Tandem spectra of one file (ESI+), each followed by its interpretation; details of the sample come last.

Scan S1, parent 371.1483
    371.1474|0.27 C21H23O6+ precursor
    353.1355|0.12
    299.0916|0.35 C17H15O5+ (loss of C4H8O)
    251.0896|0.15
    233.0802|0.14 C13H13O4+
    197.0443|0.54 C9H9O5+
    191.0334|0.10 C10H7O4+
    179.0335|1.00 C9H7O4+
    167.0340|0.07 C8H7O4+
    151.0392|0.08 C8H7O3+
    147.0437|0.13 C9H7O2+
    142.9138|0.06
    119.0485|0.10 C8H7O+
    108.0201|0.09
    95.0491|0.06 C6H7O+
    92.9969|0.12
    91.0541|0.12 C7H7+
    83.0129|0.07 C4H3O2+
    81.0698|0.09 C6H9+
    65.0385|0.14 C5H5+
    59.0605|0.14
    57.0700|0.05 C4H9+
    55.0544|0.07 C4H7+
    55.0180|0.11 C3H3O+
    53.0387|0.11 C4H5+
Interpretation: The ion is C21H23O6+. tR 1.1 min.

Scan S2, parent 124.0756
    124.0757|1.00 C7H10NO+ precursor
    119.0191|0.02
    109.0520|0.20 C6H7NO+•
    96.0808|0.03 C6H10N+ (loss of CO)
    96.0442|0.04 C5H6NO+ (loss of C2H4)
    83.0601|0.03
    81.0574|0.09
    80.0536|0.02
    80.0494|0.10 C5H6N+ (loss of C2H4O)
Interpretation: Ion C7H10NO+, likely [M+H]+ of C7H9NO; structure open. Class: Pyridines and derivatives. tR 1.1 min.
Candidates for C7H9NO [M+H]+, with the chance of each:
- 2-ethylpyridin-3-ol, CCc1ncccc1O: 7%
- 5-ethylpyridin-3-ol, CCc1cncc(O)c1: 4%
- other: 89%

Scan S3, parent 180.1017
    180.1016|1.00 C10H14NO2+ precursor
    163.0990|0.03 C10H13NO+•
    162.0915|0.05 C10H12NO+ (loss of H2O)
    152.0705|0.01 C8H10NO2+ (loss of C2H4)
    150.0916|0.02 C9H12NO+ (loss of CH2O)
    138.9928|0.01
    134.0963|0.05 C9H12N+ (loss of CH2O2)
    123.0438|0.08 C7H7O2+ (loss of C3H7N)
    121.0656|0.01 C8H9O+ (loss of C2H5NO)
    120.0801|0.01 C8H10N+ (loss of C2H4O2)
    119.0726|0.01
    117.0695|0.01 C9H9+ (loss of CH5NO2)
    106.0649|0.02 C7H8N+ (loss of C3H6O2)
    95.0486|0.02 C6H7O+ (loss of C4H7NO)
    91.0540|0.02 C7H7+ (loss of C3H7NO2)
    82.0651|0.14 C5H8N+ (loss of C5H6O2)
    81.0335|0.07 C5H5O+ (loss of C5H9NO)
    80.0494|0.01 C5H6N+
    79.0541|0.01 C6H7+
    69.0335|0.01 C4H5O+
    68.0497|0.01 C4H6N+
    67.0544|0.04 C5H7+
    65.0385|0.02 C5H5+
    62.9292|0.02
    55.0545|0.18 C4H7+
    55.0180|0.01 C3H3O+
    54.0340|0.02 C3H4N+
    53.0388|0.03 C4H5+
Interpretation: Ion C10H14NO2+, likely [M+H]+ of C10H13NO2; structure open. tR 1.1 min.
Candidates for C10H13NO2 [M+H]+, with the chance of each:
- OCc1ccc(C2=NCCCC2)o1 (in silico): 19%
- other: 81%

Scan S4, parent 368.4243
    368.4243|1.00 C25H54N+ precursor
    71.0855|0.06 C5H11+
    70.0650|0.06
    60.0810|0.89 C3H10N+
    59.0606|0.04
    58.0653|0.10 C3H8N+
    57.0701|0.22 C4H9+
Interpretation: The ion is C25H54N+. Class: Organonitrogen compounds. tR 1.1 min.

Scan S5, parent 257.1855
    257.1857|0.05 C13H25N2O3+ precursor
    212.9607|0.07
    144.1018|0.25 C7H14NO2+
    86.0965|0.14 C5H12N+
    70.0652|1.00 C4H8N+
Interpretation: Ion C13H25N2O3+, likely [M+H]+ of C13H24N2O3; structure open. Class: Carboxylic acids and derivatives. tR 1.1 min.
Candidates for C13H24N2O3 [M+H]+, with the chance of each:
- CCOC(=O)C1CCCN1C(=O)C(N)C(C)CC: 45%
- other: 55%

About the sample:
Acquired on: Q Exactive
Study design: Beer samples from 29 beers were analyzed in replicates by untargeted LC-MS metabolomics as part of a course. This run is a pooled MS2 quality control sample in positive mode.
Run details: run type: pooled QC; method: positive mode, MS2
Data set: "BeerOmics" Cold Spring Harbor metabolomics course
Accession: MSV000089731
